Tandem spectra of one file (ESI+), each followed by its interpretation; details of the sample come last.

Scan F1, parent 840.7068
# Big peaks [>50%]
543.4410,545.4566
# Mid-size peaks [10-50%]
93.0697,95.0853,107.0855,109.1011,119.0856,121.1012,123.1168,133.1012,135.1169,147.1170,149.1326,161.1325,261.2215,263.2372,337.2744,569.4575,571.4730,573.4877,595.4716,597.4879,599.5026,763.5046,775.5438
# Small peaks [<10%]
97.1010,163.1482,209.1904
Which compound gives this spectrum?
Lipid: TG 50:6 (C53H90O6, [M+NH4]+). RT 1543 s.
Assigned peaks: 599.5026: C39H67O4+ | 597.4879: C39H65O4+ | 595.4716: C39H63O4+ | 573.4877: C37H65O4+ | 571.4730: C37H63O4+ | 569.4575: C37H61O4+ | 545.4566: C35H61O4+ | 543.4410: C35H59O4+ | 337.2744: C21H37O3+ | 263.2372: C18H31O+ | 261.2215: C18H29O+ | 209.1904: C14H25O+ | 163.1482: C12H19+ | 161.1325: C12H17+ | 149.1326: C11H17+ | 147.1170: C11H15+ | 135.1169: C10H15+ | 133.1012: C10H13+ | 123.1168: C9H15+ | 121.1012: C9H13+ | 119.0856: C9H11+ | 109.1011: C8H13+ | 107.0855: C8H11+ | 97.1010: C7H13+ | 95.0853: C7H11+ | 93.0697: C7H9+

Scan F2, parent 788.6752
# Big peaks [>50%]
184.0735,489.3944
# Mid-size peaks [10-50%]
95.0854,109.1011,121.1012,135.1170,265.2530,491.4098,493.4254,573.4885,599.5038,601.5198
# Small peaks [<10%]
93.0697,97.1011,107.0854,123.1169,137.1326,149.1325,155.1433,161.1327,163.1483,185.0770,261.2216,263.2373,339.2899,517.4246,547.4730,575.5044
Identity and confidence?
Level 3: TG 46:4 | C49H86O6 | [M+NH4]+. RT 1539 s.
Assigned peaks: 601.5198: C39H69O4+ (C10H21NO2 lost) | 599.5038: C39H67O4+ (C10H23NO2 lost) | 575.5044: C37H67O4+ | 573.4885: C37H65O4+ | 547.4730: C35H63O4+ | 517.4246: C33H57O4+ | 493.4254: C31H57O4+ | 491.4098: C31H55O4+ | 489.3944: C31H53O4+ | 339.2899: C21H39O3+ | 265.2530: C18H33O+ | 263.2373: C18H31O+ | 261.2216: C18H29O+ | 163.1483: C12H19+ | 161.1327: C12H17+ | 155.1433: C10H19O+ | 149.1325: C11H17+ | 137.1326: C10H17+ | 135.1170: C10H15+ | 123.1169: C9H15+ | 121.1012: C9H13+ | 109.1011: C8H13+ | 107.0854: C8H11+ | 97.1011: C7H13+ | 95.0854: C7H11+ | 93.0697: C7H9+

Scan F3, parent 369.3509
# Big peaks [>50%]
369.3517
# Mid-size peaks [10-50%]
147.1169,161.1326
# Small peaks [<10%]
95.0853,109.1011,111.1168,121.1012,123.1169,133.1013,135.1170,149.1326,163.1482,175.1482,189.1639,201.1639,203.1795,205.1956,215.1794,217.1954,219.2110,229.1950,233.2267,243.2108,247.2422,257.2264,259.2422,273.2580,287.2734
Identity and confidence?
Composition C27H45+; not identified further. Likely class: Steroids and steroid derivatives. Possibly formed in the source. RT 1540 s.
Assigned peaks: 369.3517: C27H45+ precursor | 287.2734: C21H35+ (C6H10 lost) | 273.2580: C20H33+ (C7H12 lost) | 259.2422: C19H31+ (C8H14 lost) | 257.2264: C19H29+ (C8H16 lost) | 247.2422: C18H31+ (C9H14 lost) | 243.2108: C18H27+ (C9H18 lost) | 233.2267: C17H29+ (C10H16 lost) | 229.1950: C17H25+ (C10H20 lost) | 219.2110: C16H27+ (C11H18 lost) | 217.1954: C16H25+ (C11H20 lost) | 215.1794: C16H23+ (C11H22 lost) | 205.1956: C15H25+ (C12H20 lost) | 203.1795: C15H23+ (C12H22 lost) | 201.1639: C15H21+ (C12H24 lost) | 189.1639: C14H21+ (C13H24 lost) | 175.1482: C13H19+ (C14H26 lost) | 163.1482: C12H19+ | 161.1326: C12H17+ | 149.1326: C11H17+ | 147.1169: C11H15+ | 135.1170: C10H15+ | 133.1013: C10H13+ | 123.1169: C9H15+ | 121.1012: C9H13+ | 111.1168: C8H15+ | 109.1011: C8H13+ | 95.0853: C7H11+

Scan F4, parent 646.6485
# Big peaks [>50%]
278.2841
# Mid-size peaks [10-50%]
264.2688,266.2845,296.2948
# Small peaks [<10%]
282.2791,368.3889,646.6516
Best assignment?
Composition C43H84NO2+; not identified further. Likely class: Sphingolipids. RT 1529 s.
Assigned peaks: 646.6516: C43H84NO2+ precursor | 296.2948: C19H38NO+ | 278.2841: C19H36N+ | 266.2845: C18H36N+ | 264.2688: C18H34N+

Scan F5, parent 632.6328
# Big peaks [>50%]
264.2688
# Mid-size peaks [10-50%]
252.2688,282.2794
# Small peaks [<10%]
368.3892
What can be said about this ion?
Composition C42H82NO2+; not identified further. RT 1516 s.
Assigned peaks: 282.2794: C18H36NO+ | 264.2688: C18H34N+ | 252.2688: C17H34N+

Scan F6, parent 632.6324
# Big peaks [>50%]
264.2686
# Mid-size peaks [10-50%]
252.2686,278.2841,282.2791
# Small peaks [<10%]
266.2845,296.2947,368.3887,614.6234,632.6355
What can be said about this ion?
Fragments are those of a ceramide. Mass fits Cer 42:1;O2, C42H83NO3, as [M+H-H2O]+. RT 1507 s.
Assigned peaks: 632.6355: C42H82NO2+ precursor | 296.2947: C19H38NO+ | 282.2791: C18H36NO+ | 278.2841: C19H36N+ | 266.2845: C18H36N+ | 264.2686: C18H34N+ | 252.2686: C17H34N+

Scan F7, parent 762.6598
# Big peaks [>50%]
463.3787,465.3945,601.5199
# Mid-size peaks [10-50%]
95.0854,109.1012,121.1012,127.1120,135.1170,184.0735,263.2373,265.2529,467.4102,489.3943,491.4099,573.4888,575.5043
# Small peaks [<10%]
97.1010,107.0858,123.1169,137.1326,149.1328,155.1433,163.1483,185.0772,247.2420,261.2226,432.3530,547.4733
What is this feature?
Level 3: TG 44:3 | C47H84O6 | [M+NH4]+. RT 1532 s.
Assigned peaks: 601.5199: C39H69O4+ (C8H19NO2 lost) | 575.5043: C37H67O4+ (C10H21NO2 lost) | 573.4888: C37H65O4+ (C10H23NO2 lost) | 547.4733: C35H63O4+ | 491.4099: C31H55O4+ | 489.3943: C31H53O4+ | 467.4102: C29H55O4+ | 465.3945: C29H53O4+ | 463.3787: C29H51O4+ | 265.2529: C18H33O+ | 263.2373: C18H31O+ | 247.2420: C18H31+ | 163.1483: C12H19+ | 155.1433: C10H19O+ | 149.1328: C11H17+ | 137.1326: C10H17+ | 135.1170: C10H15+ | 127.1120: C8H15O+ | 123.1169: C9H15+ | 121.1012: C9H13+ | 109.1012: C8H13+ | 107.0858: C8H11+ | 97.1010: C7H13+ | 95.0854: C7H11+

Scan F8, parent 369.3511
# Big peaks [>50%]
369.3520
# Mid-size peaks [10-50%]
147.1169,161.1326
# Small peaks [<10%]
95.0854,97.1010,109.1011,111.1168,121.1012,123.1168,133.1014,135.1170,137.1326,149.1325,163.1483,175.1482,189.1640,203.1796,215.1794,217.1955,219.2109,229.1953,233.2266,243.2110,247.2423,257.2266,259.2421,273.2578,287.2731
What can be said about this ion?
Composition C27H45+; not identified further. Likely class: Steroids and steroid derivatives. RT 1520 s.
Assigned peaks: 369.3520: C27H45+ precursor | 287.2731: C21H35+ (C6H10 lost) | 273.2578: C20H33+ (C7H12 lost) | 259.2421: C19H31+ (C8H14 lost) | 257.2266: C19H29+ (C8H16 lost) | 247.2423: C18H31+ (C9H14 lost) | 243.2110: C18H27+ (C9H18 lost) | 233.2266: C17H29+ (C10H16 lost) | 229.1953: C17H25+ (C10H20 lost) | 219.2109: C16H27+ (C11H18 lost) | 217.1955: C16H25+ (C11H20 lost) | 215.1794: C16H23+ (C11H22 lost) | 203.1796: C15H23+ (C12H22 lost) | 189.1640: C14H21+ (C13H24 lost) | 175.1482: C13H19+ (C14H26 lost) | 163.1483: C12H19+ | 161.1326: C12H17+ | 149.1325: C11H17+ | 147.1169: C11H15+ | 137.1326: C10H17+ | 135.1170: C10H15+ | 133.1014: C10H13+ | 123.1168: C9H15+ | 121.1012: C9H13+ | 111.1168: C8H15+ | 109.1011: C8H13+ | 97.1010: C7H13+ | 95.0854: C7H11+

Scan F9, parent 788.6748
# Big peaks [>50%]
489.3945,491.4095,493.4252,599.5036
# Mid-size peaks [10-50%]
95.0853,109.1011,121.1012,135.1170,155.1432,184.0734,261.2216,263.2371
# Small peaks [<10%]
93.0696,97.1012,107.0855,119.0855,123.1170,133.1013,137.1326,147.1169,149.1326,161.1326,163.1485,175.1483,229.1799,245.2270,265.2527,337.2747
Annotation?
Level 3: TG 46:4 | C49H86O6 | [M+NH4]+. Only the total of carbons and double bonds is known. RT 1529 s.
Assigned peaks: 599.5036: C39H67O4+ (C10H23NO2 lost) | 493.4252: C31H57O4+ | 491.4095: C31H55O4+ | 489.3945: C31H53O4+ | 265.2527: C18H33O+ | 263.2371: C18H31O+ | 261.2216: C18H29O+ | 245.2270: C18H29+ | 229.1799: C13H25O3+ | 163.1485: C12H19+ | 161.1326: C12H17+ | 155.1432: C10H19O+ | 149.1326: C11H17+ | 147.1169: C11H15+ | 137.1326: C10H17+ | 135.1170: C10H15+ | 133.1013: C10H13+ | 123.1170: C9H15+ | 121.1012: C9H13+ | 109.1011: C8H13+ | 107.0855: C8H11+ | 97.1012: C7H13+ | 95.0853: C7H11+ | 93.0696: C7H9+

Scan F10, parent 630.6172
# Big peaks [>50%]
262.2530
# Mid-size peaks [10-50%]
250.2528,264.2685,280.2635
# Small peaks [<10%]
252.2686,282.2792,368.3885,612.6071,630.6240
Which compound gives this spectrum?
Composition C42H80NO2+; not identified further. Likely class: Fatty Acyls. RT 1481 s.
Assigned peaks: 630.6240: C42H80NO2+ precursor | 280.2635: C18H34NO+ | 264.2685: C18H34N+ | 262.2530: C18H32N+ | 250.2528: C17H32N+

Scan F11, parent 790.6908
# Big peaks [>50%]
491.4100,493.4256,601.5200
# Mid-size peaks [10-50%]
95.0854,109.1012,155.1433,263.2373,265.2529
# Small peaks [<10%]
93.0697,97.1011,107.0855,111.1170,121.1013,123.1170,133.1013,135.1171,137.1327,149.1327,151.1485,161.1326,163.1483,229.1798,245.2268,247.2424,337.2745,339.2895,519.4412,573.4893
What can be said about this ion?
Lipid: TG 46:3 (C49H88O6, [M+NH4]+). RT 1559 s.
Assigned peaks: 601.5200: C39H69O4+ (C10H23NO2 lost) | 573.4893: C37H65O4+ | 519.4412: C33H59O4+ | 493.4256: C31H57O4+ | 491.4100: C31H55O4+ | 265.2529: C18H33O+ | 263.2373: C18H31O+ | 247.2424: C18H31+ | 245.2268: C18H29+ | 155.1433: C10H19O+ | 149.1327: C11H17+ | 137.1327: C10H17+ | 135.1171: C10H15+ | 123.1170: C9H15+ | 121.1013: C9H13+ | 109.1012: C8H13+ | 97.1011: C7H13+ | 95.0854: C7H11+

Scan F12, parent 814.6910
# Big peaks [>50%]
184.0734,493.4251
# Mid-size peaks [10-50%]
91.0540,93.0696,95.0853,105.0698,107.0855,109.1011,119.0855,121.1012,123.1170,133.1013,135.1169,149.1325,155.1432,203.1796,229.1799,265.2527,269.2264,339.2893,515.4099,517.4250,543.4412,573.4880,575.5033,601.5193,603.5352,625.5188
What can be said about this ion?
triacylglycerol; TG 48:5; C51H88O6; [M+NH4]+. RT 1551 s.
Assigned peaks: 625.5188: C41H69O4+ (C10H23NO2 lost) | 603.5352: C39H71O4+ | 601.5193: C39H69O4+ | 575.5033: C37H67O4+ | 573.4880: C37H65O4+ | 543.4412: C35H59O4+ | 517.4250: C33H57O4+ | 515.4099: C33H55O4+ | 493.4251: C31H57O4+ | 339.2893: C21H39O3+ | 269.2264: C20H29+ | 265.2527: C18H33O+ | 229.1799: C13H25O3+ | 203.1796: C15H23+ | 155.1432: C10H19O+ | 149.1325: C11H17+ | 135.1169: C10H15+ | 133.1013: C10H13+ | 123.1170: C9H15+ | 121.1012: C9H13+ | 119.0855: C9H11+ | 109.1011: C8H13+ | 107.0855: C8H11+ | 105.0698: C8H9+ | 95.0853: C7H11+ | 93.0696: C7H9+ | 91.0540: C7H7+

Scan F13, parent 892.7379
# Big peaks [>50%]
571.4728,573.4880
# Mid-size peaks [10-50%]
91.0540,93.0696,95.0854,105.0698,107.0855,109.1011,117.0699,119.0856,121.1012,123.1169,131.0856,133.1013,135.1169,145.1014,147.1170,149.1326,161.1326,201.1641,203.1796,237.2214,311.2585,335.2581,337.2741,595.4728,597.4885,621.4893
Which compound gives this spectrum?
Level 3: TG 54:8 | C57H94O6 | [M+NH4]+. RT 1565 s.
Assigned peaks: 621.4893: C41H65O4+ | 597.4885: C39H65O4+ | 595.4728: C39H63O4+ | 573.4880: C37H65O4+ | 571.4728: C37H63O4+ | 337.2741: C21H37O3+ | 335.2581: C21H35O3+ | 311.2585: C19H35O3+ | 237.2214: C16H29O+ | 203.1796: C15H23+ | 201.1641: C15H21+ | 161.1326: C12H17+ | 149.1326: C11H17+ | 147.1170: C11H15+ | 145.1014: C11H13+ | 135.1169: C10H15+ | 133.1013: C10H13+ | 131.0856: C10H11+ | 123.1169: C9H15+ | 121.1012: C9H13+ | 119.0856: C9H11+ | 117.0699: C9H9+ | 109.1011: C8H13+ | 107.0855: C8H11+ | 105.0698: C8H9+ | 95.0854: C7H11+ | 93.0696: C7H9+ | 91.0540: C7H7+

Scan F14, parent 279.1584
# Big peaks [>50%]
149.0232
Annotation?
Likely formula C16H22O4 ([M+H]+, ion C16H23O4+). RT 1528 s.
Ranked candidates for C16H22O4 [M+H]+: 29% Dibutyl phthalate, CCCCOC(=O)c1ccccc1C(=O)OCCCC | 6% Octyl hydrogen phthalate, CCCCCCCCOC(=O)c1ccccc1C(=O)O | 6% Diisobutyl phthalate, CC(C)COC(=O)c1ccccc1C(=O)OCC(C)C | 59% other
Assigned peaks: 149.0232: C8H5O3+ (C8H18O lost)

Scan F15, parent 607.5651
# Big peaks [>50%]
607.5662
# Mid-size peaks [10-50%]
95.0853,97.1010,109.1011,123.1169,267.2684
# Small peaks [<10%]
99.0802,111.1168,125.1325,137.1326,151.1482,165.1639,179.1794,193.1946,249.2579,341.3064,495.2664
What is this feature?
Composition C39H75O4+; not identified further. RT 1497 s.
Assigned peaks: 607.5662: C39H75O4+ precursor | 267.2684: C18H35O+ | 249.2579: C18H33+ | 165.1639: C12H21+ | 151.1482: C11H19+ | 137.1326: C10H17+ | 125.1325: C9H17+ | 123.1169: C9H15+ | 111.1168: C8H15+ | 109.1011: C8H13+ | 97.1010: C7H13+ | 95.0853: C7H11+

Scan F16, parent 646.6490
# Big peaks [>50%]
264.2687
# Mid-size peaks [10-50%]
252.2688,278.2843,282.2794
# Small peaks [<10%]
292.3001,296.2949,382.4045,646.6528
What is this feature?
Level 3: Cer 18:1;O2/25:0 | C43H85NO3 | [M+H-H2O]+. RT 1539 s.
Assigned peaks: 646.6528: C43H84NO2+ precursor | 292.3001: C20H38N+ | 282.2794: C18H36NO+ | 278.2843: C19H36N+ | 264.2687: C18H34N+ | 252.2688: C17H34N+

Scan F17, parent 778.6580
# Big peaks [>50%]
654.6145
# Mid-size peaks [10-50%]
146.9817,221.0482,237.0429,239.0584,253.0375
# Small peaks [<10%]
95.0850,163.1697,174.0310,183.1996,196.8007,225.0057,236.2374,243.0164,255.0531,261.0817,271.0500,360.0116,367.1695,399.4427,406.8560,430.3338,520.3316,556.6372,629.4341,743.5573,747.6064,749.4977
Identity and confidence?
Unassigned. RT 1509 s.

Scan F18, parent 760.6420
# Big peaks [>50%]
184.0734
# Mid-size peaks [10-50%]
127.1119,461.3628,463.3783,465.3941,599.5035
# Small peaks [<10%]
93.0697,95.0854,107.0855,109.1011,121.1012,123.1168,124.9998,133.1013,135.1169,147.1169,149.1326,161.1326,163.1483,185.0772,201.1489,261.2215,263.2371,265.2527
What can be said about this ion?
Lipid: TG 44:4 (C47H82O6, [M+NH4]+). RT 1490 s.
Assigned peaks: 599.5035: C39H67O4+ (C8H19NO2 lost) | 465.3941: C29H53O4+ | 463.3783: C29H51O4+ | 461.3628: C29H49O4+ | 265.2527: C18H33O+ | 263.2371: C18H31O+ | 261.2215: C18H29O+ | 135.1169: C10H15+ | 127.1119: C8H15O+ | 121.1012: C9H13+ | 109.1011: C8H13+ | 95.0854: C7H11+

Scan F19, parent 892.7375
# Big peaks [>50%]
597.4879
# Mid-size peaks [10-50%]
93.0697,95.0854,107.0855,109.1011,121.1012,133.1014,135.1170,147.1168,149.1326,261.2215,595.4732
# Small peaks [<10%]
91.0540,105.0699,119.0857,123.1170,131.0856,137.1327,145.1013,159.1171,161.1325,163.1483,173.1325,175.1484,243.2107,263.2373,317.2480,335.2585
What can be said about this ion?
Level 3: TG 54:8 | C57H94O6 | [M+NH4]+. RT 1553 s.
Assigned peaks: 597.4879: C39H65O4+ | 595.4732: C39H63O4+ | 335.2585: C21H35O3+ | 317.2480: C21H33O2+ | 263.2373: C18H31O+ | 261.2215: C18H29O+ | 243.2107: C18H27+ | 175.1484: C13H19+ | 173.1325: C13H17+ | 163.1483: C12H19+ | 161.1325: C12H17+ | 159.1171: C12H15+ | 149.1326: C11H17+ | 147.1168: C11H15+ | 145.1013: C11H13+ | 135.1170: C10H15+ | 133.1014: C10H13+ | 131.0856: C10H11+ | 123.1170: C9H15+ | 121.1012: C9H13+ | 119.0857: C9H11+ | 109.1011: C8H13+ | 107.0855: C8H11+ | 105.0699: C8H9+ | 95.0854: C7H11+ | 93.0697: C7H9+ | 91.0540: C7H7+

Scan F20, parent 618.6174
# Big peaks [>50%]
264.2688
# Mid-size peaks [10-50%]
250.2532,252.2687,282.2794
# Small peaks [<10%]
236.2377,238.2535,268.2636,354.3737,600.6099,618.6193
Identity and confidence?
Cer 18:1;O2/23:0, C41H81NO3, [M+H-H2O]+; ceramide by its class-specific fragments. RT 1501 s.
Assigned peaks: 618.6193: C41H80NO2+ precursor | 282.2794: C18H36NO+ | 268.2636: C17H34NO+ | 264.2688: C18H34N+ | 252.2687: C17H34N+ | 250.2532: C17H32N+

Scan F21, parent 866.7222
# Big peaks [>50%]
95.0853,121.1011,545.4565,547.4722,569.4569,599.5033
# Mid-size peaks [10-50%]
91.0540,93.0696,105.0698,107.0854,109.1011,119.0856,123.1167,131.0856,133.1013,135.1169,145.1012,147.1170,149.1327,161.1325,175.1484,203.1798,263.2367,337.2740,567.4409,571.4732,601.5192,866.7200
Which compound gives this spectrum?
triacylglycerol; TG 52:7; C55H92O6; [M+NH4]+. RT 1566 s.
Assigned peaks: 866.7200: C55H96NO6+ precursor | 601.5192: C39H69O4+ | 599.5033: C39H67O4+ | 571.4732: C37H63O4+ | 569.4569: C37H61O4+ | 567.4409: C37H59O4+ | 547.4722: C35H63O4+ | 545.4565: C35H61O4+ | 337.2740: C21H37O3+ | 263.2367: C18H31O+ | 203.1798: C15H23+ | 175.1484: C13H19+ | 161.1325: C12H17+ | 149.1327: C11H17+ | 147.1170: C11H15+ | 145.1012: C11H13+ | 135.1169: C10H15+ | 133.1013: C10H13+ | 131.0856: C10H11+ | 123.1167: C9H15+ | 121.1011: C9H13+ | 119.0856: C9H11+ | 109.1011: C8H13+ | 107.0854: C8H11+ | 105.0698: C8H9+ | 95.0853: C7H11+ | 93.0696: C7H9+ | 91.0540: C7H7+

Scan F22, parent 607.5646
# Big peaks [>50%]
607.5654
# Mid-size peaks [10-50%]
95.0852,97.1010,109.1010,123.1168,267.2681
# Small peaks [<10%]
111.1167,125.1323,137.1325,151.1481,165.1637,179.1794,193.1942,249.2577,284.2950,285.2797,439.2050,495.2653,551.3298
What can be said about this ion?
Composition C39H75O4+; not identified further. Likely class: Glycerolipids. RT 1506 s.
Assigned peaks: 607.5654: C39H75O4+ precursor | 267.2681: C18H35O+ | 249.2577: C18H33+ | 179.1794: C13H23+ | 165.1637: C12H21+ | 151.1481: C11H19+ | 137.1325: C10H17+ | 125.1323: C9H17+ | 123.1168: C9H15+ | 111.1167: C8H15+ | 109.1010: C8H13+ | 97.1010: C7H13+ | 95.0852: C7H11+

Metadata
Organism or sample type: Homo sapiens
Mass spectrometer: LTQ Velos ETD
Material: blood plasma
Method: LC-MS/MS lipidomics positive mode
Clinical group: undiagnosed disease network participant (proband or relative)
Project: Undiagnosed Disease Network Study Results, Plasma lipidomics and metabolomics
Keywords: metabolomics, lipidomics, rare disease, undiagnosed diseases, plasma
